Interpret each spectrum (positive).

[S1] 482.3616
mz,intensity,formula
482.3608,39,C24H53NO6P+ precursor
184.0732,10,C5H15NO4P+
105.1109,4,
104.1064,100,C5H14NO+
Best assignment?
Lipid LPC O-16:0 (C24H52NO6P, [M+H]+), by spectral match. The isomer PC O-16:0 fits about as well. (ether lysophosphatidylcholine). Observed at 6.2 min.

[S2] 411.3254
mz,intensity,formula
411.3244,56,C28H43O2+ precursor
395.3635,25,
393.3154,30,C28H41O+ (loss of H2O)
383.3266,32,
243.2095,23,C18H27+ (loss of C10H16O2)
215.1394,26,
214.2508,21,
214.1654,19,
185.1320,22,C14H17+
175.1469,27,C13H19+
174.1486,21,
159.1168,33,C12H15+
156.1376,26,
149.1309,18,C11H17+
125.0943,18,
119.0850,47,C9H11+
95.0843,45,C7H11+
83.0847,60,C6H11+
81.0691,72,C6H9+
71.0856,19,C5H11+
69.0700,100,C5H9+
57.0694,18,C4H9+
Which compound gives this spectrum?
Best ion formula, uncertain: C28H43O2+. Confidence 0.87. Observed at 6.3 min.

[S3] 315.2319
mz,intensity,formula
187.1120,32,
175.0769,23,
173.0915,15,
145.1016,25,
143.0834,16,
129.0694,23,C10H9+ (loss of C11H22O2)
121.1004,13,C9H13+ (loss of C12H18O2)
119.0836,24,
117.0697,25,C9H9+ (loss of C12H22O2)
107.0859,13,C8H11+
105.0696,14,C8H9+
97.0275,11,C5H5O2+
93.0699,33,C7H9+
91.0540,22,C7H7+
88.0743,21,
81.0697,38,C6H9+
79.0536,42,C6H7+
69.0700,95,C5H9+
67.0540,36,C5H7+
58.0734,18,
57.0686,14,C4H9+
55.0542,100,C4H7+
What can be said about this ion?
The ion is C21H31O2+. Confidence 0.97. Observed at 6.4 min.

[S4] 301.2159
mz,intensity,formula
301.2159,100,C20H29O2+ precursor
191.1044,11,
185.0947,10,C13H13O+ (loss of C7H16O)
173.1315,18,C13H17+ (loss of C7H12O2)
173.0962,15,
171.1173,12,
161.0953,9,C11H13O+ (loss of C9H16O)
159.1170,10,C12H15+ (loss of C8H14O2)
157.0994,10,C12H13+ (loss of C8H16O2)
149.1315,11,C11H17+ (loss of C9H12O2)
131.0840,13,C10H11+ (loss of C10H18O2)
124.1185,9,
123.1159,10,C9H15+ (loss of C11H14O2)
121.1005,13,C9H13+ (loss of C11H16O2)
119.0853,13,C9H11+ (loss of C11H18O2)
111.0441,9,C6H7O2+ (loss of C14H22)
109.1016,18,
105.0681,18,
97.1012,12,C7H13+
95.0856,34,C7H11+
93.0689,12,C7H9+
69.0695,52,C5H9+
What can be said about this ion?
The ion is C20H29O2+. Confidence 0.97. Observed at 6.5 min.

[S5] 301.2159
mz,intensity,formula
175.1097,14,
163.0747,16,C10H11O2+ (loss of C10H18)
149.0943,15,C10H13O+ (loss of C10H16O)
145.1007,24,C11H13+ (loss of C9H16O2)
143.0850,11,C11H11+ (loss of C9H18O2)
133.1016,20,
132.0874,14,
119.0855,25,C9H11+ (loss of C11H18O2)
118.0731,20,
117.0686,12,C9H9+ (loss of C11H20O2)
109.1015,12,C8H13+ (loss of C12H16O2)
109.0272,42,C6H5O2+ (loss of C14H24)
107.0850,35,C8H11+ (loss of C12H18O2)
105.0697,37,C8H9+ (loss of C12H20O2)
95.0848,38,C7H11+
91.0540,26,C7H7+
81.0689,59,C6H9+
79.0551,12,
77.0385,22,C6H5+
69.0698,100,C5H9+
56.0571,41,
55.0543,42,C4H7+
Identity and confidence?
Ion C20H29O2+, likely [M+H]+ of C20H28O2; structure open. Confidence 0.91. Observed at 6.5 min.
Possible structures for C20H28O2 [M+H]+ (probability): CC1(C)CCCC2(C)C3CC(=O)C4=CCOC=C4C3CCC12, p=5% | Villosin, C=C1CCC2C(C)(C)CCCC2(C)C1C=CC1=CCOC1=O, p=4% | CC1(C)CCCC2(C)C3CCc4ccoc4C(=O)C3CCC12, p=4% | C=C1CCC2C(C)(C)CCCC2(C)C1Cc1occc1C=O, p=3% | other, p=84%

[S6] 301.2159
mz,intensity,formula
301.2146,100,C20H29O2+ precursor
222.0221,7,
217.1292,10,
204.1492,9,C14H20O+•
189.0898,8,C12H13O2+ (loss of C8H16)
173.0932,9,
161.1322,10,C12H17+ (loss of C8H12O2)
145.1002,11,C11H13+ (loss of C9H16O2)
135.1171,10,
133.9794,8,
111.1157,9,C8H15+ (loss of C12H14O2)
109.1015,11,C8H13+ (loss of C12H16O2)
107.0845,10,C8H11+ (loss of C12H18O2)
95.0854,21,C7H11+
95.0470,8,
83.0843,12,C6H11+
81.0679,14,
79.0534,9,C6H7+
70.0729,9,
69.0693,75,C5H9+
67.0541,10,C5H7+
55.0538,19,C4H7+
Annotation?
The ion is C20H29O2+. Confidence 0.99. Observed at 6.5 min.
Possible structures for C20H28O2 [M+H]+ (probability): CC(C=CC1CC1C=CC1=C(C)CCCC1(C)C)=CC(=O)O, p=9% | CC1=CC(=O)OC1=CC1=C(C)CCC2C(C)(C)CCCC12C, p=4% | other, p=87%

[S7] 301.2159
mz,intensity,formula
129.0683,100,C10H9+ (loss of C10H20O2)
119.0855,20,C9H11+ (loss of C11H18O2)
117.0681,14,
116.0553,25,
115.0546,19,C9H7+ (loss of C11H22O2)
107.0856,12,C8H11+ (loss of C12H18O2)
106.0632,16,
105.0682,58,
103.0526,24,
97.0279,23,C5H5O2+
93.0573,21,
91.0539,58,C7H7+
81.0680,40,
79.0533,32,C6H7+
77.0390,97,C6H5+
69.0701,59,C5H9+
67.0538,61,C5H7+
65.0379,32,C5H5+
57.0692,58,C4H9+
53.0386,32,C4H5+
52.9396,24,
51.0235,32,C4H3+
Identity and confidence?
The ion is C20H29O2+. Confidence 1.00. Observed at 6.5 min.
Possible structures (probability): Methandrostenolone, CC12C=CC(=O)C=C1CCC1C2CCC2(C)C1CCC2(C)O as [M+H]+, p=26% | Prostaglandin A1, CCCCCC(O)C=CC1C=CC(=O)C1CCCCCCC(=O)O as [M+H-2H2O]+, p=3% | other, p=71%

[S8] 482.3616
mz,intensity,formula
482.3593,48,C24H53NO6P+ precursor
184.0723,9,C5H15NO4P+
124.9999,4,C2H6O4P+
105.1101,9,
104.1065,100,C5H14NO+
86.0962,7,C5H12N+
71.0843,4,
60.0812,6,C3H10N+
Identity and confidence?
C24H52NO6P, seen as [M+H]+: LPC O-16:0. Belongs to ether lysophosphatidylcholine. Observed at 6.5 min.

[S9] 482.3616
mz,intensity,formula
357.2374,4,
184.0727,18,C5H15NO4P+
166.0618,7,
124.9999,23,C2H6O4P+
105.1096,6,
104.1064,100,C5H14NO+
87.0988,4,
86.0962,36,C5H12N+
71.0718,4,
60.0806,11,C3H10N+
57.0349,3,
Best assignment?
Tentative: LPC O-16:0 (C24H52NO6P, [M+H]+). Class: ether lysophosphatidylcholine. Observed at 6.5 min.

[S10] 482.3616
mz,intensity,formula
482.3592,39,C24H53NO6P+ precursor
240.2310,7,
184.0727,13,C5H15NO4P+
105.1100,6,
104.1067,100,C5H14NO+
60.0811,4,C3H10N+
What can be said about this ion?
[M+H]+ of C24H52NO6P. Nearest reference: LPC O-16:0; the fit is partial. Could also be PC O-16:0. Class: ether lysophosphatidylcholine. Observed at 6.6 min.

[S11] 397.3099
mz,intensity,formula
397.3110,46,C27H41O2+ precursor
380.3051,23,C27H40O+•
379.2971,43,C27H39O+ (loss of H2O)
267.1727,15,C19H23O+ (loss of C8H18O)
260.1274,7,
215.1424,41,C15H19O+ (loss of C12H22O)
192.1122,13,
191.1058,100,C12H15O2+
187.1454,8,
176.1129,8,
175.1456,10,
175.1122,29,
173.0955,56,C12H13O+
163.1479,10,C12H19+
162.1360,8,
147.1140,8,
133.0997,8,C10H13+
111.1168,18,C8H15+
107.0830,8,
95.0853,10,C7H11+
83.0846,12,C6H11+
69.0687,44,C5H9+
Annotation?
The ion is C27H41O2+. Class: Steroids and steroid derivatives. Confidence 0.96. Observed at 6.6 min.

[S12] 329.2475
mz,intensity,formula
329.2473,96,C22H33O2+ precursor
215.1784,17,C16H23+ (loss of C6H10O2)
201.1617,21,C15H21+ (loss of C7H12O2)
189.1611,18,
175.1473,52,C13H19+ (loss of C9H14O2)
173.1300,24,
161.1319,100,C12H17+ (loss of C10H16O2)
149.1321,32,C11H17+ (loss of C11H16O2)
145.1020,40,
135.1168,42,C10H15+ (loss of C12H18O2)
134.1041,22,
133.1004,55,C10H13+ (loss of C12H20O2)
121.1001,72,C9H13+
119.0849,46,C9H11+
109.1005,48,C8H13+
107.0832,22,
105.0684,40,C8H9+
95.0847,47,C7H11+
93.0685,16,C7H9+
81.0700,16,C6H9+
79.0537,14,C6H7+
69.0699,15,C5H9+
Which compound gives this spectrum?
The ion is C22H33O2+. Class: Fatty Acyls. Confidence 1.00. Observed at 6.7 min.

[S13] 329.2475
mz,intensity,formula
205.0980,21,
183.1055,26,
161.0560,25,
145.1011,38,C11H13+ (loss of C11H20O2)
141.0685,39,C11H9+ (loss of C11H24O2)
134.0579,40,
131.0855,49,C10H11+ (loss of C12H22O2)
130.0757,30,
117.0689,90,C9H9+
106.0743,31,
105.0696,100,C8H9+
99.9005,25,
93.0683,65,
92.0547,33,
91.0548,77,
81.0699,52,C6H9+
80.0575,38,
79.0531,46,C6H7+
77.0380,39,C6H5+
71.0484,25,C4H7O+
67.0529,32,C5H7+
55.0542,51,C4H7+
What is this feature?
The ion is C22H33O2+. Confidence 0.97. Observed at 6.7 min.

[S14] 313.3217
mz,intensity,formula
313.3217,100,C19H41N2O+ precursor
267.2090,5,
247.1457,3,
187.1123,5,
186.2218,9,
172.0815,3,
171.1146,5,
161.1307,3,
159.1845,4,C9H23N2+ (loss of C10H18O)
158.1895,55,C10H24N+ (loss of C9H17NO)
137.1317,5,C10H17+ (loss of C9H24N2O)
133.0992,4,
130.1582,87,C8H20N+ (loss of C11H21NO)
102.1271,31,C6H16N+
97.0992,5,
95.0853,4,C7H11+
85.1010,19,C6H13+
75.0446,6,
71.0855,53,C5H11+
67.0540,5,C5H7+
61.0400,4,
57.0701,40,C4H9+
Annotation?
Ion C19H41N2O+, likely [M+H]+ of C19H40N2O; structure open. Class: Organic carbonic acids and derivatives. Confidence 0.94. Observed at 6.7 min.
Possible structures for C19H40N2O [M+H]+ (probability): 1-decyl-3-octylurea, CCCCCCCCCCNC(=O)NCCCCCCCC, p=50% | other, p=50%

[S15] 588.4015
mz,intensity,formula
305.1346,35,
208.0807,39,
189.0468,34,
184.0731,79,C5H15NO4P+
133.1010,29,C10H13+
129.0542,80,C6H9O3+
124.1198,39,
123.1157,66,C9H15+
121.1002,100,C9H13+
119.0827,43,
109.0989,61,
107.0851,53,C8H11+
104.1050,45,
83.0855,55,C6H11+
81.0697,31,C6H9+
79.0528,33,
71.0494,48,C4H7O+
69.0699,72,C5H9+
62.0602,41,C2H8NO+
59.0591,46,
57.0684,48,
55.0178,30,C3H3O+
What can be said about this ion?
lysophosphatidylcholine; LPC 23:3; C31H58NO7P; [M+H]+. Observed at 6.8 min.

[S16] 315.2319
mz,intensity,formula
315.2315,100,C21H31O2+ precursor
199.1116,8,C14H15O+ (loss of C7H16O)
187.1099,16,C13H15O+ (loss of C8H16O)
147.0429,29,C9H7O2+ (loss of C12H24)
146.1037,7,
143.0842,13,C11H11+ (loss of C10H20O2)
135.1156,9,C10H15+ (loss of C11H16O2)
121.0997,9,C9H13+ (loss of C12H18O2)
109.1007,14,C8H13+
109.0287,9,C6H5O2+
107.0853,6,C8H11+
95.0849,11,C7H11+
93.0680,13,
93.0544,7,
85.1004,9,C6H13+
83.0855,10,C6H11+
75.0434,23,C3H7O2+
71.0850,23,C5H11+
69.0698,22,C5H9+
57.0698,22,C4H9+
57.0334,31,C3H5O+
55.0539,11,C4H7+
What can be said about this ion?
The ion is C21H31O2+. Confidence 0.94. Observed at 7.0 min.

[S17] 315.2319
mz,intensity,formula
141.0700,20,C11H9+ (loss of C10H22O2)
130.0771,16,C10H10+•
129.0694,21,C10H9+ (loss of C11H22O2)
128.0612,17,C10H8+•
117.0684,14,C9H9+ (loss of C12H22O2)
115.0542,19,C9H7+
105.0690,22,C8H9+
93.0690,19,C7H9+
92.0568,13,
91.0539,100,C7H7+
81.0694,18,C6H9+
80.0571,17,
79.0544,28,C6H7+
77.0378,40,C6H5+
69.0684,13,
69.0329,13,C4H5O+
67.0542,19,C5H7+
65.0391,12,C5H5+
57.0703,37,C4H9+
55.0543,89,C4H7+
55.0183,17,C3H3O+
53.0384,17,C4H5+
What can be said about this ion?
Ion C21H31O2+, likely [M+H]+ of C21H30O2; structure open. Confidence 0.83. Observed at 7.0 min.

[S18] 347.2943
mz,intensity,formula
193.1012,25,
151.0336,16,
143.0794,22,
141.0678,15,
119.0828,18,
111.0784,18,
105.0691,37,C8H9+
95.0847,79,C7H11+
93.0686,32,C7H9+
93.0343,13,
91.0540,56,C7H7+
83.0485,25,C5H7O+
81.0691,84,C6H9+
81.0331,24,C5H5O+
79.0543,49,C6H7+
77.0366,28,
71.0493,38,C4H7O+
69.0333,13,C4H5O+
67.0540,100,C5H7+
55.0544,92,C4H7+
55.0193,25,
53.0391,16,C4H5+
Identity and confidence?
The ion is C23H39O2+. Confidence 0.91. Observed at 7.1 min.

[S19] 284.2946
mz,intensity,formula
179.0001,18,
153.0706,21,
141.0700,15,
115.0536,15,
92.0611,6,
91.0535,25,
88.0755,6,C4H10NO+ (loss of C14H28)
72.0795,8,C4H10N+
72.0442,18,C3H6NO+
71.0477,34,
70.0730,5,
66.0450,7,
59.9307,8,
57.0694,100,C4H9+
57.0339,35,C3H5O+
57.0205,25,
56.0587,5,
56.0210,13,
55.0542,63,C4H7+
55.0178,20,C3H3O+
54.0405,23,
53.0367,19,
Annotation?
The ion is C18H38NO+. Confidence 0.97. Observed at 7.4 min.
Possible structures for C18H37NO [M+H]+ (probability): 1-deoxy-3-dehydrosphinganine, CCCCCCCCCCCCCCCC(=O)C(C)N, p=12% | other, p=88%

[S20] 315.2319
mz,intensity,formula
315.2316,100,C21H31O2+ precursor
199.1469,5,C15H19+ (loss of C6H12O2)
189.0903,5,C12H13O2+ (loss of C9H18)
187.1096,4,
173.0963,5,
149.1323,7,C11H17+ (loss of C10H14O2)
147.1169,4,C11H15+ (loss of C10H16O2)
145.1001,4,C11H13+ (loss of C10H18O2)
135.1164,5,C10H15+ (loss of C11H16O2)
131.0848,5,C10H11+ (loss of C11H20O2)
121.1002,4,C9H13+ (loss of C12H18O2)
109.1004,4,C8H13+
107.0848,9,C8H11+
105.0687,8,C8H9+
95.0843,8,C7H11+
93.0698,10,C7H9+
83.0857,17,C6H11+
81.0692,4,C6H9+
70.0727,4,
69.0697,45,C5H9+
57.0700,10,C4H9+
55.0543,10,C4H7+
Best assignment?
The ion is C21H31O2+. Confidence 1.00. Observed at 7.5 min.

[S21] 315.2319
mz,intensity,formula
142.0755,6,
129.0682,7,
128.0615,15,C10H8+•
119.0849,9,C9H11+ (loss of C12H20O2)
117.0687,10,C9H9+ (loss of C12H22O2)
115.0537,19,C9H7+
105.0690,16,C8H9+
104.0610,5,
95.0847,6,C7H11+
93.0693,18,C7H9+
91.0541,37,C7H7+
81.0689,13,C6H9+
81.0332,5,C5H5O+
79.0536,20,C6H7+
77.0385,26,C6H5+
69.0697,31,C5H9+
67.0540,21,C5H7+
65.0378,5,C5H5+
57.0700,11,C4H9+
56.0570,7,
55.0545,100,C4H7+
53.0383,6,C4H5+
Identity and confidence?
Ion C21H31O2+, likely [M+H]+ of C21H30O2; structure open. Confidence 0.84. Observed at 7.5 min.

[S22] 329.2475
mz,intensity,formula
329.2470,100,C22H33O2+ precursor
189.0912,8,
173.0950,3,C12H13O+ (loss of C10H20O)
171.0793,4,C12H11O+ (loss of C10H22O)
149.1313,4,C11H17+ (loss of C11H16O2)
147.0436,8,C9H7O2+ (loss of C13H26)
143.0845,3,C11H11+ (loss of C11H22O2)
133.1008,4,C10H13+ (loss of C12H20O2)
123.1156,4,C9H15+
121.1001,6,C9H13+
119.0851,5,C9H11+
109.1006,7,C8H13+
109.0282,5,C6H5O2+
107.0853,5,C8H11+
97.1005,6,C7H13+
95.0849,7,C7H11+
83.0854,7,C6H11+
81.0693,3,C6H9+
71.0843,3,C5H11+
69.0695,15,C5H9+
57.0704,7,C4H9+
55.0541,10,C4H7+
Identity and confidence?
The ion is C22H33O2+. Confidence 0.99. Observed at 7.5 min.

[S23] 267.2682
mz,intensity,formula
166.0731,6,
141.0665,6,
95.0855,3,
92.9804,6,
81.0704,28,C6H9+ (loss of C12H26O)
79.0540,8,C6H7+ (loss of C12H28O)
78.0463,4,
69.0702,24,C5H9+ (loss of C13H26O)
67.0542,19,C5H7+
57.0702,56,C4H9+
55.0543,100,C4H7+
Identity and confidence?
The ion is C18H35O+. Confidence 1.00. Observed at 7.7 min.

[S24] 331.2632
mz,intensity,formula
168.0903,12,
131.0843,12,C10H11+
131.0442,14,
119.0854,14,C9H11+
117.0684,16,C9H9+
115.0532,33,C9H7+
105.0703,34,C8H9+
95.0853,12,C7H11+
94.0652,22,
92.0552,15,
91.0539,66,C7H7+
84.0529,18,
81.0710,23,
79.0534,36,C6H7+
79.0159,12,
77.0385,12,C6H5+
69.0326,12,C4H5O+
67.0537,42,C5H7+
57.0701,100,C4H9+
55.0541,24,C4H7+
55.0179,12,C3H3O+
51.0213,13,
What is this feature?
The ion is C22H35O2+. Confidence 0.99. Observed at 8.1 min.

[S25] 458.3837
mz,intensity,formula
450.8467,3,
450.3440,6,
435.3459,3,
332.2653,7,
267.1737,3,
186.1846,3,
184.0733,6,
161.1322,4,
137.1316,3,
128.1142,7,
127.1113,100,C8H15O+
121.1011,4,
110.1035,3,
109.0999,28,C8H13+
69.0708,5,
67.0522,4,
Annotation?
The ion is C26H52NO5+. Confidence 0.90. Observed at 8.1 min.

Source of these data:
Organism or sample type: Tunicata
Acquired on: 6545 Q-TOF LC/MS
Preparation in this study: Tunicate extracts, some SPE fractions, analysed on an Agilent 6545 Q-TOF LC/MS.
Material: tunicate
Method: Agilent 6545 Q-TOF LC/MS
Dataset: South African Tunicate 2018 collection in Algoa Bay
